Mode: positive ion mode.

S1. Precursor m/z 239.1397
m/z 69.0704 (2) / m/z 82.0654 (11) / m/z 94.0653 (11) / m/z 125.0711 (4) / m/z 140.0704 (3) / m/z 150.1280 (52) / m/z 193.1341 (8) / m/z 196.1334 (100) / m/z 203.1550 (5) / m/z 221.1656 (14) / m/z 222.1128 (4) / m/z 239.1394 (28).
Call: Formula C12H18N2O3 ([M+H]+), rings plus double bonds: 5. No structure assigned. Retention 455 s.
Peaks: 239.1394 precursor; 196.1334 C11H18NO2+; 193.1341 C11H17N2O+; 150.1280 C10H16N+; 94.0653 C6H8N+; 82.0654 C5H8N+

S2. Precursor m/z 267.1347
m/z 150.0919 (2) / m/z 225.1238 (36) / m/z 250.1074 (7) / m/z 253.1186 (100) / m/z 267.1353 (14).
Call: Tentative composition C13H19N2O4+. Retention 456 s.
Peaks: 267.1353 precursor; 253.1186 C12H17N2O4+; 250.1074 C13H16NO4+; 225.1238 C11H17N2O3+

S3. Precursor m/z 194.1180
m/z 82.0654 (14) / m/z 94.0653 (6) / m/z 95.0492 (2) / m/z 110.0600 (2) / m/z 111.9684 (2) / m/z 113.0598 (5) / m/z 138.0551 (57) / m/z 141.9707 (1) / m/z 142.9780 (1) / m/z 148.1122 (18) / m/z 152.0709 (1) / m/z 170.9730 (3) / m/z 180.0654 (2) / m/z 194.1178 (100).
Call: C11H16NO2+; most likely C11H15NO2 as [M+H]+. No structure assigned. Retention 457 s.
Peaks: 194.1178 precursor; 148.1122 C10H14N+; 138.0551 C7H8NO2+; 113.0598 C6H9O2+; 94.0653 C6H8N+; 82.0654 C5H8N+

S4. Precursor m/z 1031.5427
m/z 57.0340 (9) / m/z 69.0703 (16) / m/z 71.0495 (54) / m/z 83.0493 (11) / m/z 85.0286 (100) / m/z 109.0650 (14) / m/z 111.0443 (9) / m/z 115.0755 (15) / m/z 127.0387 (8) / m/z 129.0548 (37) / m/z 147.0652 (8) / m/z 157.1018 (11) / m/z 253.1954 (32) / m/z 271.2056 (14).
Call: Ion formula C51H83O21+; adduct and structure open. Likely class: Steroids and steroid derivatives. Retention 462 s.
Peaks: 271.2056 C19H27O+; 253.1954 C19H25+; 157.1018 C12H13+; 147.0652 C6H11O4+; 129.0548 C6H9O3+; 127.0387 C6H7O3+; 115.0755 C6H11O2+; 111.0443 C6H7O2+; 109.0650 C7H9O+; 85.0286 C4H5O2+; 83.0493 C5H7O+; 71.0495 C4H7O+; 69.0703 C5H9+; 57.0340 C3H5O+

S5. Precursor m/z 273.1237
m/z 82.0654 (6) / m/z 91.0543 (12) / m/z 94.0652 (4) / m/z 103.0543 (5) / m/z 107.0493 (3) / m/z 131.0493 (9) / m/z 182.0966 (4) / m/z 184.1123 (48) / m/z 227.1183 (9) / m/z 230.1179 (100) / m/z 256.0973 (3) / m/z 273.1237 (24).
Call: C15H17N2O3+; most likely C15H16N2O3 as [M+H]+. No structure assigned. Retention 471 s.
Peaks: 273.1237 precursor; 230.1179 C14H16NO2+; 227.1183 C14H15N2O+; 184.1123 C13H14N+; 131.0493 C9H7O+; 103.0543 C8H7+; 91.0543 C7H7+; 82.0654 C5H8N+

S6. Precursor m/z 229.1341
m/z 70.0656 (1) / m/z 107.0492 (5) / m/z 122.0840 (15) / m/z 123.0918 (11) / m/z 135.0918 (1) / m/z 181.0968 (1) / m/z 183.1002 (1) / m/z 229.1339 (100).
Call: C14H17N2O+; most likely C14H16N2O as [M+H]+. No structure assigned. Retention 472 s.
Peaks: 229.1339 precursor; 135.0918 C8H11N2+; 123.0918 C7H11N2+; 122.0840 C7H10N2+•; 107.0492 C7H7O+; 70.0656 C4H8N+

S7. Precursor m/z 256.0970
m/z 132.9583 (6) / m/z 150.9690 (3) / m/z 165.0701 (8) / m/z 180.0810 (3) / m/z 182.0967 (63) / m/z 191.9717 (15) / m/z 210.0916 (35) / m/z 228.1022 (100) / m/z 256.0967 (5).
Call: Ion formula C15H14NO3+; adduct and structure open. Retention 475 s.
Peaks: 256.0967 precursor; 228.1022 C14H14NO2+; 210.0916 C14H12NO+; 182.0967 C13H12N+; 165.0701 C13H9+
Structure candidates for C15H13NO3 [M+H]+, most likely first: O=Cc1ccc2n1C(Cc1ccccc1)C(=O)OC2 (38%); not listed (62%)

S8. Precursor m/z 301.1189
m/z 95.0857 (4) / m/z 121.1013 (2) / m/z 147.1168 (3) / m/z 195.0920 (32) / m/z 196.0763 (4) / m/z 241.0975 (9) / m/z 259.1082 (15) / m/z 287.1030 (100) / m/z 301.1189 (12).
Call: C16H17N2O4+; most likely C16H16N2O4 as [M+H]+. No structure assigned. Retention 479 s.
Peaks: 301.1189 precursor; 287.1030 C15H15N2O4+; 259.1082 C14H15N2O3+; 241.0975 C14H13N2O2+; 196.0763 C13H10NO+; 195.0920 C13H11N2+; 95.0857 C7H11+
Structure candidates for C16H16N2O4 [M+H]+, most likely first: COC(=O)c1ccc(NC(Cc2ccccc2)C(=O)O)cn1 (in silico) (16%); not listed (84%)

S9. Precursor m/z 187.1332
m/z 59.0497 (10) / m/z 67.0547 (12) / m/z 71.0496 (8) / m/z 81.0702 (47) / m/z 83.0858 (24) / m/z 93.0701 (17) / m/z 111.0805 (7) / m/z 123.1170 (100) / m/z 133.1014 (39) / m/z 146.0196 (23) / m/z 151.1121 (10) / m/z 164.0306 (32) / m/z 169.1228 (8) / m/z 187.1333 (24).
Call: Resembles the [M+H]+ spectrum of 3-hydroxy-8-undecenoic acid (CCC=CCCCCC(O)CC(=O)O, m/z 201.1485); the precursor differs by -CH2. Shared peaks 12, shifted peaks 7. Formula C10H18O3, [M+H]+. The scaffold is a hypothesis. Retention 480 s.
Peaks: 187.1333 precursor; 169.1228 C10H17O2+; 151.1121 C10H15O+; 133.1014 C10H13+; 123.1170 C9H15+; 93.0701 C7H9+; 83.0858 C6H11+; 81.0702 C6H9+; 71.0496 C4H7O+; 67.0547 C5H7+; 59.0497 C3H7O+

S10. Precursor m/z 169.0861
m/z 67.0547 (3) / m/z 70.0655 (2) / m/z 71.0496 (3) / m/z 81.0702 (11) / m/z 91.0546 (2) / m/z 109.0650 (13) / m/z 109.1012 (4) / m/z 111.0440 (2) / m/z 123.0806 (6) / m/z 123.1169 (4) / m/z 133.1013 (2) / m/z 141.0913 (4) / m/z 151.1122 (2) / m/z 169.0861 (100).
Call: C9H13O3+ fits the precursor and fragments; [M+H]+ of C9H12O3. Structure not assigned. Retention 496 s.
Peaks: 169.0861 precursor; 141.0913 C8H13O2+; 123.0806 C8H11O+; 111.0440 C6H7O2+; 109.0650 C7H9O+; 91.0546 C7H7+; 81.0702 C6H9+; 71.0496 C4H7O+; 67.0547 C5H7+

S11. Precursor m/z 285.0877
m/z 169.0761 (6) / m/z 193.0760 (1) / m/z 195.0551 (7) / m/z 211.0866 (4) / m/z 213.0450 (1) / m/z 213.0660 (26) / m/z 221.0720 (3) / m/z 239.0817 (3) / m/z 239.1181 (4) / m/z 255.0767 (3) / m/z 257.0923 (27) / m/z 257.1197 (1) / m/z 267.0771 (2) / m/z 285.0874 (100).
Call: C15H13N2O4+; most likely C15H12N2O4 as [M+H]+. No structure assigned. Likely class: Harmala alkaloids. Retention 497 s.
Peaks: 285.0874 precursor; 267.0771 C15H11N2O3+; 257.0923 C14H13N2O3+; 255.0767 C14H11N2O3+; 239.0817 C14H11N2O2+; 221.0720 C14H9N2O+; 213.0660 C12H9N2O2+; 211.0866 C13H11N2O+; 195.0551 C12H7N2O+; 193.0760 C13H9N2+; 169.0761 C11H9N2+
Structure candidates for C15H12N2O4 [M+H]+, most likely first: O=C(O)c1cc2c([nH]c3ccccc32)c(C(=O)CCO)n1 (in silico) (12%); CC(O)C(=O)c1nc(C(=O)O)cc2c1[nH]c1ccccc12 (in silico) (3%); O=C(CC(O)C(=O)O)c1nccc2c1[nH]c1ccccc12 (in silico) (3%); not listed (82%)

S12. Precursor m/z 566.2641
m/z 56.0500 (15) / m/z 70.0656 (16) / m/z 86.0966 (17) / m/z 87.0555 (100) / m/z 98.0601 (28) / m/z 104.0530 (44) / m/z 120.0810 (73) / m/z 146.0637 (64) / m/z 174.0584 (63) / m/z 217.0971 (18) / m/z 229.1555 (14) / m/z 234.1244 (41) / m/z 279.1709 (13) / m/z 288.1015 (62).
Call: C26H40N5O7S+; most likely C26H39N5O7S as [M+H]+. No structure assigned. Likely class: Polypeptides. Retention 498 s.
Peaks: 279.1709 C15H23N2O3+; 234.1244 C12H16N3O2+; 229.1555 C11H21N2O3+; 217.0971 C12H13N2O2+; 174.0584 C7H12NO2S+; 146.0637 C6H12NOS+; 120.0810 C8H10N+; 104.0530 C4H10NS+; 98.0601 C5H8NO+; 87.0555 C3H7N2O+; 86.0966 C5H12N+; 70.0656 C4H8N+; 56.0500 C3H6N+

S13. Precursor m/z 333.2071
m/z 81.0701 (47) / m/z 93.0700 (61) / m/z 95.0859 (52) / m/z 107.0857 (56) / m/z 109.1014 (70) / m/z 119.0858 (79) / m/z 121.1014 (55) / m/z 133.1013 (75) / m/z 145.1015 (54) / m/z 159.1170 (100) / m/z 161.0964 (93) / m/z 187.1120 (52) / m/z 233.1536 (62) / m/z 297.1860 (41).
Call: C20H29O4+; most likely C20H28O4 as [M+H]+. No structure assigned. Retention 516 s.
Peaks: 297.1860 C20H25O2+; 233.1536 C15H21O2+; 187.1120 C13H15O+; 161.0964 C11H13O+; 159.1170 C12H15+; 145.1015 C11H13+; 133.1013 C10H13+; 121.1014 C9H13+; 119.0858 C9H11+; 109.1014 C8H13+; 107.0857 C8H11+; 95.0859 C7H11+; 93.0700 C7H9+; 81.0701 C6H9+

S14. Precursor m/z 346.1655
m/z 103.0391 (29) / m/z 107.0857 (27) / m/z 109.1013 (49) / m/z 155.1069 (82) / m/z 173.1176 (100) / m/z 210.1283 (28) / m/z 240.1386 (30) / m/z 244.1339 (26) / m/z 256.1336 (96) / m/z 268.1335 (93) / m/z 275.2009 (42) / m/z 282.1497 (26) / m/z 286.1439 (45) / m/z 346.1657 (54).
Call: Ion formula C19H24NO5+; adduct and structure open. Retention 519 s.
Peaks: 346.1657 precursor; 286.1439 C17H20NO3+; 282.1497 C18H20NO2+; 268.1335 C17H18NO2+; 256.1336 C16H18NO2+; 244.1339 C15H18NO2+; 240.1386 C16H18NO+; 210.1283 C15H16N+; 173.1176 C9H17O3+; 155.1069 C9H15O2+; 109.1013 C8H13+; 107.0857 C8H11+; 103.0391 C4H7O3+

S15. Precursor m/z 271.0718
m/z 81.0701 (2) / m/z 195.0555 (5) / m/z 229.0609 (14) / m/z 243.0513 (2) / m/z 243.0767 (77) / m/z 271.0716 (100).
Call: C14H11N2O4+; most likely C14H10N2O4 as [M+H]+. No structure assigned. Retention 536 s.
Peaks: 271.0716 precursor; 243.0767 C13H11N2O3+; 229.0609 C12H9N2O3+; 195.0555 C12H7N2O+
Structure candidates for C14H10N2O4 [M+H]+, most likely first: O=C(O)c1cc2c([nH]c3ccccc32)c(C(=O)CO)n1 (in silico) (21%); not listed (79%)

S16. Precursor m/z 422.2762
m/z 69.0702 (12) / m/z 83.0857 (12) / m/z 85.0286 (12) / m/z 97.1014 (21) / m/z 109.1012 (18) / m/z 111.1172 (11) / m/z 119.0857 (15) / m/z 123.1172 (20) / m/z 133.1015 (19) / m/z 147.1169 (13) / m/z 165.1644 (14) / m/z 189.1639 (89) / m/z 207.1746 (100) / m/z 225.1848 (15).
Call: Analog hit: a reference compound | CC(=O)CCC1=C(C)C(OC2OC(CO)C(O)C(O)C2O)C(O)CC1(C)C | [M+NH4]+ | delta +16.0313 | +CH4. 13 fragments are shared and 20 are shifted. That gives C20H36O8 ([M+NH4]+). The link is tentative. Retention 536 s.
Peaks: 225.1848 C14H25O2+; 207.1746 C14H23O+; 189.1639 C14H21+; 165.1644 C12H21+; 147.1169 C11H15+; 133.1015 C10H13+; 123.1172 C9H15+; 119.0857 C9H11+; 111.1172 C8H15+; 109.1012 C8H13+; 97.1014 C7H13+; 85.0286 C4H5O2+; 83.0857 C6H11+; 69.0702 C5H9+

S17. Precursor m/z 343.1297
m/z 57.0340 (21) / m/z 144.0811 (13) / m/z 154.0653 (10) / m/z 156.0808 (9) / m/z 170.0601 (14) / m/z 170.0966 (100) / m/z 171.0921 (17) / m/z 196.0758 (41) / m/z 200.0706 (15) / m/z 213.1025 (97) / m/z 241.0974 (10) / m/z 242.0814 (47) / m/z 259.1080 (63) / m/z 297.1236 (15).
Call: Tentative composition C18H19N2O5+. Retention 540 s.
Peaks: 297.1236 C17H17N2O3+; 259.1080 C14H15N2O3+; 242.0814 C14H12NO3+; 241.0974 C14H13N2O2+; 213.1025 C13H13N2O+; 200.0706 C12H10NO2+; 196.0758 C13H10NO+; 171.0921 C11H11N2+; 170.0966 C12H12N+; 170.0601 C11H8NO+; 156.0808 C11H10N+; 154.0653 C11H8N+; 144.0811 C10H10N+; 57.0340 C3H5O+

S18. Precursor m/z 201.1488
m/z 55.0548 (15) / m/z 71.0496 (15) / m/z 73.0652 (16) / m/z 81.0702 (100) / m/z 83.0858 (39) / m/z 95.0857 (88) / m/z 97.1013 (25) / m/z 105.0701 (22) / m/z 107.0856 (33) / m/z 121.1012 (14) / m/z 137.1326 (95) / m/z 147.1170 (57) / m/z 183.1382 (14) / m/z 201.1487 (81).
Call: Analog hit: Brassylic acid | O=C(O)CCCCCCCCCCCC(=O)O | [M+H-H2O]+ | delta -26.0157 | -C2H2. (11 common, 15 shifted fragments) Ion formula C11H21O3+. The formula is firmer than the structure. Retention 540 s.
Peaks: 201.1487 precursor; 183.1382 C11H19O2+; 147.1170 C11H15+; 137.1326 C10H17+; 121.1012 C9H13+; 107.0856 C8H11+; 105.0701 C8H9+; 97.1013 C7H13+; 95.0857 C7H11+; 83.0858 C6H11+; 81.0702 C6H9+; 73.0652 C4H9O+; 71.0496 C4H7O+; 55.0548 C4H7+

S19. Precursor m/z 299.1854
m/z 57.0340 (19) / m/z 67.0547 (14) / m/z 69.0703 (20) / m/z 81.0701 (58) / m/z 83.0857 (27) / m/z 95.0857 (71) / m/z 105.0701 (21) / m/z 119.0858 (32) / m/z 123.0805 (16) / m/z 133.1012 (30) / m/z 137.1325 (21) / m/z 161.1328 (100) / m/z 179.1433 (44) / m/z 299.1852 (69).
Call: Ion formula C16H27O5+; adduct and structure open. Retention 550 s.
Peaks: 299.1852 precursor; 179.1433 C12H19O+; 161.1328 C12H17+; 137.1325 C10H17+; 133.1012 C10H13+; 123.0805 C8H11O+; 119.0858 C9H11+; 105.0701 C8H9+; 95.0857 C7H11+; 83.0857 C6H11+; 81.0701 C6H9+; 69.0703 C5H9+; 67.0547 C5H7+; 57.0340 C3H5O+

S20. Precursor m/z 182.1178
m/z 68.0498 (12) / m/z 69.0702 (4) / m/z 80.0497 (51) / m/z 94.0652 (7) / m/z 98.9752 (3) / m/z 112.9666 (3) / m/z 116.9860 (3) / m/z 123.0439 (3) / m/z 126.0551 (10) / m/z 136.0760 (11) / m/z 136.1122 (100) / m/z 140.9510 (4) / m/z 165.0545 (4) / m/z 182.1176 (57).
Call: Ion formula C10H16NO2+; adduct and structure open. Likely class: Carboxylic acids and derivatives. May be an in-source fragment. Retention 551 s.
Peaks: 182.1176 precursor; 136.1122 C9H14N+; 136.0760 C8H10NO+; 126.0551 C6H8NO2+; 94.0652 C6H8N+; 80.0497 C5H6N+; 68.0498 C4H6N+

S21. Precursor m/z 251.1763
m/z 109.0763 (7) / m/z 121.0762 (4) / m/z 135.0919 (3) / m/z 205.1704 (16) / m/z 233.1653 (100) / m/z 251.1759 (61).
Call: C14H23N2O2+; most likely C14H22N2O2 as [M+H]+. No structure assigned. Retention 559 s.
Peaks: 251.1759 precursor; 233.1653 C14H21N2O+; 205.1704 C13H21N2+; 109.0763 C6H9N2+

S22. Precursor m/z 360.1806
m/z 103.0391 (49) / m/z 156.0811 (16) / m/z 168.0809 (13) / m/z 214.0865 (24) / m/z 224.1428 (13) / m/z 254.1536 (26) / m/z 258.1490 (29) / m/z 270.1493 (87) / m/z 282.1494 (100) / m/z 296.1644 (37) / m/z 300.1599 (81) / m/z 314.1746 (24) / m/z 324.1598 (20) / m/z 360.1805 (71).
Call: C20H26NO5+; most likely C20H25NO5 as [M+H]+. No structure assigned. Retention 566 s.
Peaks: 360.1805 precursor; 324.1598 C20H22NO3+; 314.1746 C19H24NO3+; 300.1599 C18H22NO3+; 296.1644 C19H22NO2+; 282.1494 C18H20NO2+; 270.1493 C17H20NO2+; 258.1490 C16H20NO2+; 254.1536 C17H20NO+; 224.1428 C16H18N+; 214.0865 C13H12NO2+; 168.0809 C12H10N+; 156.0811 C11H10N+; 103.0391 C4H7O3+

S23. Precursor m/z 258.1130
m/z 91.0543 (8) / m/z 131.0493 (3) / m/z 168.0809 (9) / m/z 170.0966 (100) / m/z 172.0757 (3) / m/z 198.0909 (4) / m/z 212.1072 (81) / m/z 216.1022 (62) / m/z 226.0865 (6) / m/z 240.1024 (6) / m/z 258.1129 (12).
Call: C15H16NO3+; most likely C15H15NO3 as [M+H]+. No structure assigned. Retention 567 s.
Peaks: 258.1129 precursor; 240.1024 C15H14NO2+; 226.0865 C14H12NO2+; 216.1022 C13H14NO2+; 212.1072 C14H14NO+; 198.0909 C13H12NO+; 170.0966 C12H12N+; 168.0809 C12H10N+; 91.0543 C7H7+
Structure candidates for C15H15NO3 [M+H]+, most likely first: CC(=O)c1cccn1C(Cc1ccccc1)C(=O)O (in silico) (21%); 2-(1-benzylpyrrol-3-yl)-3-oxobutanoic acid, CC(=O)C(C(=O)O)c1ccn(Cc2ccccc2)c1 (3%); not listed (76%)

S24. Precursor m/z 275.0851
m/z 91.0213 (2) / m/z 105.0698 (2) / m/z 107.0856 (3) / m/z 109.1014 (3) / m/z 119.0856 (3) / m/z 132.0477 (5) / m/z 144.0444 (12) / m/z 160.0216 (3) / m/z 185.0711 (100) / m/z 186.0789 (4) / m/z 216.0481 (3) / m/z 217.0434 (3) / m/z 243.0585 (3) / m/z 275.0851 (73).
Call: Level 4: C14H14N2O2S | [M+H]+. Retention 570 s.
Peaks: 275.0851 precursor; 185.0711 C11H9N2O+; 144.0444 C9H6NO+; 132.0477 C5H10NOS+

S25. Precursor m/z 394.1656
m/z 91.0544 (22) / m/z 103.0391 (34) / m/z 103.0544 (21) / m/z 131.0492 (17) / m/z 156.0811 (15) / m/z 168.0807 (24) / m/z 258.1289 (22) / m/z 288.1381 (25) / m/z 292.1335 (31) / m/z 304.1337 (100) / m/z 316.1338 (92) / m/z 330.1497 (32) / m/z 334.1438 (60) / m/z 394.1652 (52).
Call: C23H24NO5+; most likely C23H23NO5 as [M+H]+. No structure assigned. Retention 571 s.
Peaks: 394.1652 precursor; 334.1438 C21H20NO3+; 330.1497 C22H20NO2+; 316.1338 C21H18NO2+; 304.1337 C20H18NO2+; 292.1335 C19H18NO2+; 288.1381 C20H18NO+; 258.1289 C19H16N+; 168.0807 C12H10N+; 156.0811 C11H10N+; 131.0492 C9H7O+; 103.0544 C8H7+; 103.0391 C4H7O3+; 91.0544 C7H7+

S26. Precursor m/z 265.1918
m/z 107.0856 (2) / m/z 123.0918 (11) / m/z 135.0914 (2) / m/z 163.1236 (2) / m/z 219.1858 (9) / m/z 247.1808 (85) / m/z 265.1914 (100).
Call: Ion formula C15H25N2O2+; adduct and structure open. Retention 576 s.
Peaks: 265.1914 precursor; 247.1808 C15H23N2O+; 219.1858 C14H23N2+; 123.0918 C7H11N2+

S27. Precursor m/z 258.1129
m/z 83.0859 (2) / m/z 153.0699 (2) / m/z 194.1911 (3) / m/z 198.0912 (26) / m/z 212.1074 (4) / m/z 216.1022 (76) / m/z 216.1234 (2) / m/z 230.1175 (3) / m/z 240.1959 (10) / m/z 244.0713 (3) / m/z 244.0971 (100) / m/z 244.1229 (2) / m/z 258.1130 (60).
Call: C15H16NO3+; most likely C15H15NO3 as [M+H]+. No structure assigned. Retention 589 s.
Peaks: 258.1130 precursor; 244.0971 C14H14NO3+; 216.1022 C13H14NO2+; 198.0912 C13H12NO+

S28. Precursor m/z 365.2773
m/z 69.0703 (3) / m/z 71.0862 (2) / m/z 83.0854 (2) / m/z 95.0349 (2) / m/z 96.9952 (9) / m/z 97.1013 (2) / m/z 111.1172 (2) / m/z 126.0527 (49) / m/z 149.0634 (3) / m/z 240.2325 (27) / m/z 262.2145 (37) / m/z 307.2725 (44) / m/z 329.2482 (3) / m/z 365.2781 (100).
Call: Lauramidopropyl betaine, CCCCCCCCCCCC(=O)NCCC[N+](C)(C)CC(=O)[O-] or a close isomer (C19H38N2O3, [M+Na]+). Likely class: Carboxylic acids and derivatives. Retention 592 s.
Peaks: 365.2781 precursor; 307.2725 C17H36N2NaO+; 262.2145 C15H29NNaO+; 240.2325 C15H30NO+; 126.0527 C4H9NNaO2+; 83.0854 C6H11+; 71.0862 C5H11+; 69.0703 C5H9+
Structure candidates for C19H38N2O3 [M+Na]+, most likely first: Lauramidopropyl betaine, CCCCCCCCCCCC(=O)NCCC[N+](C)(C)CC(=O)[O-] (92%); not listed (8%)

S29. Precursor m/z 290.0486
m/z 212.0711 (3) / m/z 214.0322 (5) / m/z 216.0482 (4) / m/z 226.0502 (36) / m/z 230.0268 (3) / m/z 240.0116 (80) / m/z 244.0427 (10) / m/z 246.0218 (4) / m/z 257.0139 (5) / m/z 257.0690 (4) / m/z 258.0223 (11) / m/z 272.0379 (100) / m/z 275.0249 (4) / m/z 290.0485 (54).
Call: C14H12NO4S+; most likely C14H11NO4S as [M+H]+. No structure assigned. Retention 598 s.
Peaks: 290.0485 precursor; 272.0379 C14H10NO3S+; 258.0223 C13H8NO3S+; 244.0427 C13H10NO2S+; 226.0502 C13H8NO3+; 216.0482 C12H10NOS+; 214.0322 C12H8NOS+

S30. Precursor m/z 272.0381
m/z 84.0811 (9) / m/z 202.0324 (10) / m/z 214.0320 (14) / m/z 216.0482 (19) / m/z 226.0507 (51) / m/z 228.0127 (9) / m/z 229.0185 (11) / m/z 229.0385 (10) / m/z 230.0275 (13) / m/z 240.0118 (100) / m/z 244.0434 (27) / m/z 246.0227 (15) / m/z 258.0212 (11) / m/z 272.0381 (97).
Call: Tentative composition C14H10NO3S+. May be an in-source fragment of S29. Retention 599 s.
Peaks: 272.0381 precursor; 258.0212 C13H8NO3S+; 246.0227 C12H8NO3S+; 244.0434 C13H10NO2S+; 230.0275 C12H8NO2S+; 226.0507 C13H8NO3+; 216.0482 C12H10NOS+; 214.0320 C12H8NOS+; 202.0324 C11H8NOS+

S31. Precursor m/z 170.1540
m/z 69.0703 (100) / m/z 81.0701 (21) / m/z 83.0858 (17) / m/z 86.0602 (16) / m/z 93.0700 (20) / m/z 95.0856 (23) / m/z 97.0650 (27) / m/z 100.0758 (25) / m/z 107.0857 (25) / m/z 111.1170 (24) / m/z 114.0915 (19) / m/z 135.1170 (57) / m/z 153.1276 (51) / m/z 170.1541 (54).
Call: Ion formula C10H20NO+; adduct and structure open. Retention 608 s.
Peaks: 170.1541 precursor; 153.1276 C10H17O+; 135.1170 C10H15+; 114.0915 C6H12NO+; 111.1170 C8H15+; 107.0857 C8H11+; 100.0758 C5H10NO+; 97.0650 C6H9O+; 95.0856 C7H11+; 93.0700 C7H9+; 86.0602 C4H8NO+; 83.0858 C6H11+; 81.0701 C6H9+; 69.0703 C5H9+

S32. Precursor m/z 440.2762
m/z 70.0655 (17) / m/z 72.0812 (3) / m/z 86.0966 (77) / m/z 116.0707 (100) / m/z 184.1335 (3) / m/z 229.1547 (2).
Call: C22H38N3O6+; most likely C22H37N3O6 as [M+H]+. No structure assigned. Likely class: Carboxylic acids and derivatives. Retention 627 s.
Peaks: 116.0707 C5H10NO2+; 86.0966 C5H12N+; 70.0655 C4H8N+

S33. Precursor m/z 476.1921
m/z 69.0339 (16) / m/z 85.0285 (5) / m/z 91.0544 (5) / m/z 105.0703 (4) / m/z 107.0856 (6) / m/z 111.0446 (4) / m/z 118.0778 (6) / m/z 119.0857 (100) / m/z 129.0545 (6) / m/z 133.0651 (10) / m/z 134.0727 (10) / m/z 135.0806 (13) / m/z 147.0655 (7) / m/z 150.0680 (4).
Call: Ion C24H30NO9+; neutral C24H26O9, RDBE 12; structure open. Retention 675 s.
Peaks: 147.0655 C6H11O4+; 135.0806 C9H11O+; 133.0651 C9H9O+; 129.0545 C6H9O3+; 119.0857 C9H11+; 107.0856 C8H11+; 91.0544 C7H7+; 85.0285 C4H5O2+; 69.0339 C4H5O+

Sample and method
Source given for the study: 818|Bacteroides thetaiotaomicron
Instrument: Q Exactive
Treatment: Fries extract
Method: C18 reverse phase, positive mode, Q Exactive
Extract: C18 SPE, methanol-water (1:1)
Medium: PSB
Time: 0 h
Study: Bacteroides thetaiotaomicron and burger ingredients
